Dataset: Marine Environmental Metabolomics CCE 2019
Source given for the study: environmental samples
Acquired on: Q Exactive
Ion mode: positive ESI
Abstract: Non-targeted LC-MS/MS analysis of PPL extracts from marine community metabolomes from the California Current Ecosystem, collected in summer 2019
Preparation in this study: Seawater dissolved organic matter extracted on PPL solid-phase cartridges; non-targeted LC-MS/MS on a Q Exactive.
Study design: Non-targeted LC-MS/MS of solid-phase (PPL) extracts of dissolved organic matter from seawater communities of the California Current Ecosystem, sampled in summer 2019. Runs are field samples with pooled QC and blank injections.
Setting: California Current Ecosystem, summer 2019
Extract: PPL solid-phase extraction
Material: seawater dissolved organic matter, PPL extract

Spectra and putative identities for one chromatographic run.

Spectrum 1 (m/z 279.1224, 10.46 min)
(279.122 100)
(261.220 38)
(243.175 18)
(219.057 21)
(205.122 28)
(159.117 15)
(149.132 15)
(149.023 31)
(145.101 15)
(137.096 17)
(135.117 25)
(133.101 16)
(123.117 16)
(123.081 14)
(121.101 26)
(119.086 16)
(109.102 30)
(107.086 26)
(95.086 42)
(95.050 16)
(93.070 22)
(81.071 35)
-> Ion formula C15H19O5+; adduct and structure open. Confidence 0.94.
Fragment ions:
  81.071 C6H9+
  93.070 C7H9+
  95.050 C6H7O+
  95.086 C7H11+
  107.086 C8H11+
  109.102 C8H13+
  119.086 C9H11+
  121.101 C9H13+
  123.081 C8H11O+
  123.117 C9H15+
  135.117 C10H15+
  137.096 C9H13O+
  149.023 C8H5O3+
  149.132 C11H17+
  159.117 C12H15+
  205.122 C13H17O2+
  279.122 C15H19O5+ (precursor)

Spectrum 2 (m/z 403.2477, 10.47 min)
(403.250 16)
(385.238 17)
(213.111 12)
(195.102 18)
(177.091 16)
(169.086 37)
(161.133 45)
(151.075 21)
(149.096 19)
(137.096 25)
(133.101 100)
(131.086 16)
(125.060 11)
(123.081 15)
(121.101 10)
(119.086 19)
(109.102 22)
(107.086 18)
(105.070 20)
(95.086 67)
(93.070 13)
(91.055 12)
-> Ion formula C24H35O5+; adduct and structure open. Confidence 1.00.
Fragment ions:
  91.055 C7H7+
  93.070 C7H9+
  95.086 C7H11+
  105.070 C8H9+
  107.086 C8H11+
  109.102 C8H13+
  119.086 C9H11+
  121.101 C9H13+
  123.081 C8H11O+
  125.060 C7H9O2+
  131.086 C10H11+
  137.096 C9H13O+
  149.096 C10H13O+
  151.075 C9H11O2+
  161.133 C12H17+
  169.086 C9H13O3+
  177.091 C11H13O2+
  195.102 C11H15O3+
  385.238 C24H33O4+
  403.250 C24H35O5+ (precursor)

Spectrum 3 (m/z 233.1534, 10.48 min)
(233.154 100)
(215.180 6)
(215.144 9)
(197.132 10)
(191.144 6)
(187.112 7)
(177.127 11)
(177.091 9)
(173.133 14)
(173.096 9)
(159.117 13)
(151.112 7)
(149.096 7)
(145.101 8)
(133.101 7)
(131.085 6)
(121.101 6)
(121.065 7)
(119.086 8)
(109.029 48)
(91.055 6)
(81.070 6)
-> Ion formula C15H21O2+; adduct and structure open. Confidence 1.00.
Fragment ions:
  81.070 C6H9+
  91.055 C7H7+
  109.029 C6H5O2+
  119.086 C9H11+
  121.065 C8H9O+
  121.101 C9H13+
  131.085 C10H11+
  149.096 C10H13O+
  151.112 C10H15O+
  159.117 C12H15+
  173.096 C12H13O+
  173.133 C13H17+
  177.091 C11H13O2+
  177.127 C12H17O+
  187.112 C13H15O+
  191.144 C13H19O+
  197.132 C15H17+
  215.144 C15H19O+
  233.154 C15H21O2+ (precursor)

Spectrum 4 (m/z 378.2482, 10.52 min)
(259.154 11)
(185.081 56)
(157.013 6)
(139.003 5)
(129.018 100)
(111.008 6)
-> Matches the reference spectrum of Tributyl citrate. Formula C18H32O7, ion [M+NH4]+, structure CCCCOC(=O)CC(O)(CC(=O)OCCCC)C(=O)OCCCC. Compound class: Organic acids and derivatives / Carboxylic acids and derivatives.
Fragment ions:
  111.008 C5H3O3+
  129.018 C5H5O4+
  157.013 C6H5O5+
  185.081 C9H13O4+
  259.154 C13H23O5+

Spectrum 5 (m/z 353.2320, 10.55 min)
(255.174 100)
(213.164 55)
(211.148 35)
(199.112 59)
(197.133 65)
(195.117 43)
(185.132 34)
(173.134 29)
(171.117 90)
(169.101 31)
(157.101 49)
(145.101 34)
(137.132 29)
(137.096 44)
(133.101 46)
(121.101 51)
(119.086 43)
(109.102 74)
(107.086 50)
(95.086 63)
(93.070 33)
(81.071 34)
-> Ion C20H33O5+, likely [M+H]+ of C20H32O5; structure open. Confidence 0.91.
Fragment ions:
  81.071 C6H9+
  93.070 C7H9+
  95.086 C7H11+
  107.086 C8H11+
  109.102 C8H13+
  119.086 C9H11+
  121.101 C9H13+
  137.096 C9H13O+
  137.132 C10H17+
  157.101 C12H13+
  169.101 C13H13+
  171.117 C13H15+
  173.134 C13H17+
  185.132 C14H17+
  255.174 C18H23O+

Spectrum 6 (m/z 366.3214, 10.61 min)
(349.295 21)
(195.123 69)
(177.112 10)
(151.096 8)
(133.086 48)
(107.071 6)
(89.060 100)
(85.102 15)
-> Ion C19H44NO5+, likely [M+NH4]+ of C19H40O5; structure open. Likely class: Organooxygen compounds. Confidence 0.99.
Fragment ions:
  85.102 C6H13+
  107.071 C4H11O3+
  151.096 C6H15O4+
  195.123 C8H19O5+
  349.295 C19H41O5+
Chance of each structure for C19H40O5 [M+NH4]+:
  2-[2-[2-(2-undecoxyethoxy)ethoxy]ethoxy]ethanol, CCCCCCCCCCCOCCOCCOCCOCCO (0.49)
  something else (0.51)

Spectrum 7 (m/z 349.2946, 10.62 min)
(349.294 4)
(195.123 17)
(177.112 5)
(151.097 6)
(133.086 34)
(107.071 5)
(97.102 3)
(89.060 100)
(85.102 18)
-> Ion formula C19H41O5+; adduct and structure open. Likely class: Organooxygen compounds. Confidence 1.00.
Fragment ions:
  85.102 C6H13+
  107.071 C4H11O3+
  151.097 C6H15O4+
  195.123 C8H19O5+
  349.294 C19H41O5+ (precursor)

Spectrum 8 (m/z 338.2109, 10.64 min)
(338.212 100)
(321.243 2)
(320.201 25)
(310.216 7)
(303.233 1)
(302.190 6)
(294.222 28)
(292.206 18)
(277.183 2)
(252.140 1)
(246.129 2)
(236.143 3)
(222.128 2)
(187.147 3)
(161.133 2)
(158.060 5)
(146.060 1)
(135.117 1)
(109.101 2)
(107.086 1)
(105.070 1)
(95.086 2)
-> Ion formula C22H28NO2+; adduct and structure open. Confidence 1.00.
Fragment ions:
  95.086 C7H11+
  105.070 C8H9+
  107.086 C8H11+
  109.101 C8H13+
  135.117 C10H15+
  146.060 C9H8NO+
  158.060 C10H8NO+
  161.133 C12H17+
  222.128 C16H16N+
  236.143 C17H18N+
  252.140 C17H18NO+
  292.206 C21H26N+
  294.222 C21H28N+
  302.190 C22H24N+
  320.201 C22H26NO+
  338.212 C22H28NO2+ (precursor)
